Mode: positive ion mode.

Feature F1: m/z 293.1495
[293.151, 100] C15H21N2O4+ (precursor); [276.124, 3] C15H18NO4+; [275.139, 17] C15H19N2O3+; [275.102, 4]; [261.124, 11] C14H17N2O3+; [261.087, 2]; [257.129, 2] C15H17N2O2+; [249.160, 2] C14H21N2O2+; [248.129, 5] C14H18NO3+; [247.144, 5] C14H19N2O2+; [234.113, 2] C13H16NO3+; [233.129, 4] C13H17N2O2+; [230.082, 2] C13H12NO3+; [217.134, 3] C13H17N2O+; [201.090, 2] C13H13O2+; [187.111, 2] C13H15O+; [187.075, 2] C12H11O2+; [173.096, 2] C12H13O+; [159.117, 2] C12H15+; [136.075, 2] C8H10NO+; [131.086, 2] C10H11+; [124.076, 2] C7H10NO+
Annotation?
Composition C15H21N2O4+; not identified further. May be an in-source fragment. Confidence 0.99. Elutes at 3.6 min.

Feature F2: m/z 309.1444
[309.145, 100] C15H21N2O5+ (precursor); [292.118, 17] C15H18NO5+; [291.172, 6]; [291.134, 31] C15H19N2O4+; [277.119, 18] C14H17N2O4+; [274.109, 5]; [273.121, 6]; [268.118, 5] C13H18NO5+; [264.123, 23] C14H18NO4+; [263.138, 11] C14H19N2O3+; [259.107, 5] C14H15N2O3+; [249.123, 6] C13H17N2O3+; [246.112, 8] C14H16NO3+; [245.119, 7]; [231.113, 6] C13H15N2O2+; [204.102, 5] C12H14NO2+; [203.107, 6] C13H15O2+; [192.138, 5] C12H18NO+; [189.091, 5] C12H13O2+; [175.112, 6] C12H15O+; [138.091, 5] C8H12NO+; [124.076, 7] C7H10NO+
Best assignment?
Composition C15H21N2O5+; not identified further. Confidence 0.99. Elutes at 3.5 min.

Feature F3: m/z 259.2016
[259.202, 100] C13H27N2O3+ (precursor); [227.175, 9] C12H23N2O2+; [227.083, 1]; [210.149, 4] C12H20NO2+; [209.165, 19] C12H21N2O+; [199.133, 2]; [182.154, 2]; [161.081, 1]; [156.066, 2]; [143.070, 2]; [139.086, 1]; [139.075, 2]; [129.055, 2]; [124.076, 1]; [123.080, 1]; [117.139, 8] C6H17N2+; [115.075, 2]; [111.044, 7] C6H7O2+; [100.112, 83] C6H14N+; [97.065, 1]; [83.086, 3]; [83.049, 1]
What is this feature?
C13H27N2O3+; most likely C13H26N2O3 as [M+H]+. No structure assigned. Likely class: Fatty Acyls. Confidence 0.98. Elutes at 3.3 min.
Structure candidates for C13H26N2O3 [M+H]+, most likely first: methyl 6-(6-aminohexylamino)-6-oxohexanoate, COC(=O)CCCCC(=O)NCCCCCCN, p=0.45; 7-(6-aminohexylamino)-7-oxoheptanoic acid, NCCCCCCNC(=O)CCCCCC(=O)O, p=0.18; none of these, p=0.37

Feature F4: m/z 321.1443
[321.145, 100] C16H21N2O5+ (precursor); [304.115, 2]; [303.169, 2]; [303.134, 24] C16H19N2O4+; [303.098, 2]; [289.119, 4] C15H17N2O4+; [289.085, 1]; [285.124, 5] C16H17N2O3+; [280.119, 3]; [279.134, 2] C14H19N2O4+; [277.154, 2] C15H21N2O3+; [275.139, 3] C15H19N2O3+; [271.107, 2] C15H15N2O3+; [262.218, 5]; [261.122, 2] C14H17N2O3+; [259.144, 14] C15H19N2O2+; [243.113, 2] C14H15N2O2+; [242.104, 1]; [232.098, 1]; [164.070, 1] C9H10NO2+; [157.101, 2] C12H13+; [152.144, 5] C10H18N+
Annotation?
Composition C16H21N2O5+; not identified further. Confidence 0.91. Elutes at 3.1 min.

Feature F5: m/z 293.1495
[293.151, 100] C15H21N2O4+ (precursor); [276.123, 11] C15H18NO4+; [275.175, 3]; [275.139, 16] C15H19N2O3+; [275.103, 4]; [261.124, 6] C14H17N2O3+; [261.088, 4]; [258.112, 8] C15H16NO3+; [249.161, 2]; [248.129, 4] C14H18NO3+; [247.147, 4]; [244.119, 3]; [234.112, 2] C13H16NO3+; [233.130, 7]; [230.118, 3] C14H16NO2+; [187.112, 3] C13H15O+; [159.117, 3] C12H15+; [150.092, 5] C9H12NO+; [145.101, 2] C11H13+; [138.091, 3] C8H12NO+; [138.055, 4] C7H8NO2+; [124.076, 3] C7H10NO+
What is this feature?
Composition C15H21N2O4+; not identified further. Confidence 0.99. Elutes at 3.5 min.

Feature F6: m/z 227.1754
[227.175, 44] C12H23N2O2+ (precursor); [209.165, 31] C12H21N2O+; [139.086, 2]; [117.138, 2]; [100.112, 100] C6H14N+; [83.086, 4] C6H11+
What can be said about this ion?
Composition C12H23N2O2+; not identified further. Confidence 1.00. Elutes at 3.1 min.

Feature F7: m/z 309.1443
[309.145, 100] C15H21N2O5+ (precursor); [292.118, 13] C15H18NO5+; [291.171, 4]; [291.134, 31] C15H19N2O4+; [291.096, 6]; [277.118, 15] C14H17N2O4+; [275.064, 7]; [273.121, 5]; [268.118, 5] C13H18NO5+; [264.124, 5]; [263.137, 8]; [259.108, 4] C14H15N2O3+; [249.123, 6] C13H17N2O3+; [247.145, 6] C14H19N2O2+; [246.113, 6] C14H16NO3+; [245.120, 6]; [231.113, 6] C13H15N2O2+; [189.091, 5] C12H13O2+; [175.112, 5] C12H15O+; [161.096, 4] C11H13O+; [138.091, 7] C8H12NO+; [124.076, 6] C7H10NO+
What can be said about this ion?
Composition C15H21N2O5+; not identified further. Confidence 0.99. Elutes at 3.4 min.

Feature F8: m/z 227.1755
[227.176, 45] C12H23N2O2+ (precursor); [209.165, 30] C12H21N2O+; [139.087, 1]; [117.139, 2]; [100.112, 100] C6H14N+; [83.086, 4] C6H11+
What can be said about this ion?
Composition C12H23N2O2+; not identified further. Confidence 1.00. Elutes at 3.5 min.

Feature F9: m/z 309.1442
[309.145, 100] C15H21N2O5+ (precursor); [292.117, 10]; [291.134, 28] C15H19N2O4+; [291.098, 5]; [277.118, 6] C14H17N2O4+; [274.108, 6] C15H16NO4+; [273.123, 5] C15H17N2O3+; [265.156, 3]; [264.124, 4]; [263.139, 5] C14H19N2O3+; [263.101, 3]; [259.107, 3] C14H15N2O3+; [249.123, 4] C13H17N2O3+; [247.144, 4] C14H19N2O2+; [246.113, 6] C14H16NO3+; [245.130, 3]; [235.106, 3]; [204.103, 4] C12H14NO2+; [203.107, 3] C13H15O2+; [190.086, 4] C11H12NO2+; [145.101, 3] C11H13+; [133.101, 3] C10H13+
Identity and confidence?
Composition C15H21N2O5+; not identified further. Confidence 1.00. Elutes at 2.9 min.

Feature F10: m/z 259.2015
[259.201, 100] C13H27N2O3+ (precursor); [227.175, 9] C12H23N2O2+; [210.149, 5] C12H20NO2+; [209.165, 21] C12H21N2O+; [182.154, 2]; [143.070, 2]; [139.087, 1]; [129.054, 1]; [117.138, 8] C6H17N2+; [115.075, 3]; [111.044, 8] C6H7O2+; [100.112, 87] C6H14N+; [83.086, 4] C6H11+; [83.049, 1]
Which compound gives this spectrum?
C13H27N2O3+; most likely C13H26N2O3 as [M+H]+. No structure assigned. Likely class: Fatty Acyls. Confidence 0.99. Elutes at 3.2 min.
Structure candidates for C13H26N2O3 [M+H]+, most likely first: methyl 6-(6-aminohexylamino)-6-oxohexanoate, COC(=O)CCCCC(=O)NCCCCCCN, p=0.45; 7-(6-aminohexylamino)-7-oxoheptanoic acid, NCCCCCCNC(=O)CCCCCC(=O)O, p=0.18; none of these, p=0.37

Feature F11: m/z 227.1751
[227.175, 43] C12H23N2O2+ (precursor); [209.165, 31] C12H21N2O+; [139.086, 2]; [117.139, 2]; [100.112, 100] C6H14N+; [83.086, 4]
Annotation?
Composition C12H23N2O2+; not identified further. Confidence 1.00. Elutes at 3.0 min.

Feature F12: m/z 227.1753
[227.175, 45] C12H23N2O2+ (precursor); [209.165, 31] C12H21N2O+; [139.086, 2]; [117.139, 2]; [100.112, 100] C6H14N+; [83.086, 4] C6H11+
Best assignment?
Composition C12H23N2O2+; not identified further. Confidence 1.00. Elutes at 3.2 min.

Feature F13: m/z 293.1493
[293.151, 100] C15H21N2O4+ (precursor); [276.125, 3]; [275.139, 12] C15H19N2O3+; [275.102, 4]; [261.124, 2] C14H17N2O3+; [252.123, 3] C13H18NO4+; [247.145, 9] C14H19N2O2+; [247.107, 1]; [218.118, 2] C13H16NO2+; [206.118, 30] C12H16NO2+; [202.123, 2] C13H16NO+; [174.092, 2] C11H12NO+; [167.082, 2] C8H11N2O2+; [161.132, 2] C12H17+; [159.117, 2] C12H15+; [152.070, 2] C8H10NO2+; [147.080, 1] C10H11O+; [139.086, 3] C7H11N2O+; [137.060, 3] C8H9O2+; [124.076, 3] C7H10NO+; [122.060, 4] C7H8NO+; [110.060, 3] C6H8NO+
Which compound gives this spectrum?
Composition C15H21N2O4+; not identified further. Confidence 0.99. Elutes at 2.9 min.
Structure candidates for C15H20N2O4 [M+H]+, most likely first: Epiderstatin, CC1CC(C)C(O)=NC1=CC(=O)CC1CC(=O)N=C(O)C1, p=0.06; Bripiodionen, CC(C)C1OC(=C2C(=O)C(CC(N)=O)N=C2O)C=CC1C, p=0.05; none of these, p=0.89

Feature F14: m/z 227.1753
[227.175, 43] C12H23N2O2+ (precursor); [209.165, 31] C12H21N2O+; [139.086, 2]; [117.139, 1]; [100.112, 100] C6H14N+; [83.086, 4] C6H11+
Identity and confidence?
Composition C12H23N2O2+; not identified further. Confidence 1.00. Elutes at 3.0 min.

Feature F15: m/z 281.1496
[281.151, 100] C14H21N2O4+ (precursor); [264.123, 10] C14H18NO4+; [263.139, 16] C14H19N2O3+; [263.103, 7]; [249.124, 14] C13H17N2O3+; [249.088, 5]; [246.113, 3] C14H16NO3+; [236.129, 8]; [235.145, 5] C13H19N2O2+; [221.094, 4]; [217.122, 3]; [204.102, 3] C12H14NO2+; [189.091, 4] C12H13O2+; [176.107, 3] C11H14NO+; [175.112, 3] C12H15O+; [165.103, 6] C9H13N2O+; [161.096, 3] C11H13O+; [159.080, 3] C11H11O+; [147.092, 7] C9H11N2+; [124.076, 4] C7H10NO+; [119.086, 3] C9H11+; [109.065, 3] C7H9O+
Best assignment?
Composition C14H21N2O4+; not identified further. Confidence 0.92. Elutes at 3.4 min.

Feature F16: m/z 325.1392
[325.140, 100] C15H21N2O6+ (precursor); [308.111, 23]; [307.166, 15]; [307.128, 54] C15H19N2O5+; [293.113, 20] C14H17N2O5+; [290.102, 13] C15H16NO5+; [289.116, 10]; [280.118, 16] C14H18NO5+; [279.134, 18] C14H19N2O4+; [266.103, 8] C13H16NO5+; [262.108, 14] C14H16NO4+; [261.121, 13]; [243.102, 9]; [234.112, 10] C13H16NO3+; [218.118, 13] C13H16NO2+; [216.102, 8] C13H14NO2+; [215.107, 8] C14H15O2+; [173.097, 9] C12H13O+; [161.096, 8] C11H13O+; [147.117, 11] C11H15+; [138.091, 8] C8H12NO+; [124.075, 9] C7H10NO+
Identity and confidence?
Composition C15H21N2O6+; not identified further. Confidence 0.95. Elutes at 2.9 min.

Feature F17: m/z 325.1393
[325.140, 100] C15H21N2O6+ (precursor); [308.113, 29] C15H18NO6+; [307.164, 14]; [307.128, 63] C15H19N2O5+; [293.114, 28] C14H17N2O5+; [290.103, 10] C15H16NO5+; [289.108, 13]; [280.117, 15]; [279.132, 16]; [265.119, 15] C13H17N2O4+; [263.138, 9] C14H19N2O3+; [262.107, 13] C14H16NO4+; [261.117, 12]; [250.107, 17] C13H16NO4+; [218.118, 9] C13H16NO2+; [215.107, 9] C14H15O2+; [201.092, 8] C13H13O2+; [173.096, 11] C12H13O+; [161.096, 8] C11H13O+; [159.080, 9] C11H11O+; [136.076, 9] C8H10NO+; [124.076, 14] C7H10NO+
Best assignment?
Composition C15H21N2O6+; not identified further. Confidence 0.99. Elutes at 3.3 min.

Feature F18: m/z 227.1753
[227.175, 44] C12H23N2O2+ (precursor); [209.165, 32] C12H21N2O+; [139.086, 2]; [117.139, 2]; [100.112, 100] C6H14N+; [83.086, 4]
Identity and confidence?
Composition C12H23N2O2+; not identified further. Confidence 1.00. Elutes at 3.3 min.

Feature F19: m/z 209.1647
[209.165, 100] C12H21N2O+ (precursor); [192.138, 2]; [192.101, 3]; [191.126, 1]; [191.081, 2]; [164.107, 4] C10H14NO+; [145.000, 2]; [143.997, 4]; [139.087, 28] C7H11N2O+; [128.070, 6]; [127.087, 12] C6H11N2O+; [124.076, 1]; [120.981, 2]; [110.060, 14] C6H8NO+; [102.970, 4]; [100.112, 100] C6H14N+; [96.081, 2]; [85.963, 2]; [84.960, 12]; [84.081, 4]; [83.086, 26] C6H11+; [82.065, 16] C5H8N+
Identity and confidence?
Composition C12H21N2O+; not identified further. Confidence 1.00. Elutes at 2.9 min.

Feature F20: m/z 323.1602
[323.161, 100] C16H23N2O5+ (precursor); [306.134, 9] C16H20NO5+; [305.149, 28] C16H21N2O4+; [305.112, 16]; [291.135, 14] C15H19N2O4+; [291.098, 10]; [288.124, 5]; [287.136, 6]; [282.134, 7] C14H20NO5+; [278.140, 9]; [278.104, 5]; [277.116, 9]; [273.124, 13] C15H17N2O3+; [263.101, 6]; [260.128, 6] C15H18NO3+; [260.092, 5] C14H14NO4+; [245.128, 6] C14H17N2O2+; [217.087, 6] C13H13O3+; [189.091, 6] C12H13O2+; [173.097, 5] C12H13O+; [171.117, 5] C13H15+; [124.076, 6] C7H10NO+
Which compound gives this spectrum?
Composition C16H23N2O5+; not identified further. Confidence 0.98. Elutes at 3.5 min.

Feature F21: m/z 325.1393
[325.140, 65] C15H21N2O6+ (precursor); [308.114, 14]; [307.165, 17]; [307.129, 34] C15H19N2O5+; [293.113, 11] C14H17N2O5+; [290.103, 6] C15H16NO5+; [289.111, 6]; [280.119, 9] C14H18NO5+; [279.133, 12] C14H19N2O4+; [278.139, 38]; [265.118, 9] C13H17N2O4+; [261.115, 6]; [250.144, 15] C14H20NO3+; [218.118, 24] C13H16NO2+; [190.123, 10] C12H16NO+; [190.086, 7] C11H12NO2+; [173.096, 13] C12H13O+; [155.070, 11] C8H11O3+; [153.102, 67] C8H13N2O+; [136.076, 100] C8H10NO+; [124.076, 17] C7H10NO+; [108.081, 10] C7H10N+
What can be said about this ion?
Composition C15H21N2O6+; not identified further. Confidence 0.99. Elutes at 3.1 min.

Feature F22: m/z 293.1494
[293.151, 100] C15H21N2O4+ (precursor); [276.124, 3] C15H18NO4+; [275.139, 11] C15H19N2O3+; [275.104, 5]; [265.155, 3] C14H21N2O3+; [261.124, 5] C14H17N2O3+; [261.087, 2]; [252.124, 2] C13H18NO4+; [249.122, 2] C13H17N2O3+; [248.128, 3] C14H18NO3+; [247.144, 3] C14H19N2O2+; [243.113, 3] C14H15N2O2+; [233.129, 2] C13H17N2O2+; [233.092, 2] C12H13N2O3+; [230.117, 2] C14H16NO2+; [229.122, 2]; [195.113, 2] C10H15N2O2+; [190.086, 2] C11H12NO2+; [173.096, 2] C12H13O+; [159.117, 2] C12H15+; [138.092, 2] C8H12NO+; [124.076, 2] C7H10NO+
Best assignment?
Composition C15H21N2O4+; not identified further. May be an in-source fragment. Confidence 0.95. Elutes at 3.2 min.

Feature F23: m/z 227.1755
[227.176, 45] C12H23N2O2+ (precursor); [209.165, 32] C12H21N2O+; [139.086, 2]; [117.139, 2]; [100.112, 100] C6H14N+; [83.086, 4] C6H11+
What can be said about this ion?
Composition C12H23N2O2+; not identified further. Confidence 1.00. Elutes at 3.6 min.

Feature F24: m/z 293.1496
[293.151, 100] C15H21N2O4+ (precursor); [276.124, 2] C15H18NO4+; [275.139, 15] C15H19N2O3+; [275.102, 7]; [275.067, 2]; [261.123, 5] C14H17N2O3+; [258.113, 2] C15H16NO3+; [257.129, 2] C15H17N2O2+; [252.122, 2]; [249.160, 2] C14H21N2O2+; [249.124, 2] C13H17N2O3+; [248.129, 2] C14H18NO3+; [247.145, 2]; [247.107, 3] C13H15N2O3+; [232.097, 2] C13H14NO3+; [231.113, 3] C13H15N2O2+; [206.117, 2] C12H16NO2+; [202.087, 2] C12H12NO2+; [177.104, 2]; [159.117, 2] C12H15+; [136.075, 2] C8H10NO+; [124.076, 2] C7H10NO+
Identity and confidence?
Composition C15H21N2O4+; not identified further. May be an in-source fragment. Confidence 0.99. Elutes at 3.1 min.

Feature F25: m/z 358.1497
[341.124, 66]; [340.138, 32] C16H22NO7+; [340.100, 21]; [323.113, 100] C16H19O7+; [323.077, 17]; [322.130, 22]; [322.094, 19]; [305.138, 24]; [305.102, 52] C16H17O6+; [295.119, 36]; [277.107, 50] C15H17O5+; [263.091, 19] C14H15O5+; [259.097, 26] C15H15O4+; [249.113, 18] C14H17O4+; [235.096, 20] C13H15O4+; [233.118, 19] C14H17O3+; [231.102, 23] C14H15O3+; [217.087, 27] C13H13O3+; [215.107, 17] C14H15O2+; [191.107, 16] C12H15O2+; [189.091, 18] C12H13O2+; [103.039, 20] C4H7O3+
Best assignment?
Composition C16H24NO8+; not identified further. Confidence 1.00. Elutes at 3.3 min.

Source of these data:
Source given for the study: environmental samples
Mass spectrometer: Q Exactive
Method: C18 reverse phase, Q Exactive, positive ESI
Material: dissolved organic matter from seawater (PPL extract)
Extract: solid phase extraction (PPL), methanol
Dataset: Lab ETNP 2017 and 2018
MassIVE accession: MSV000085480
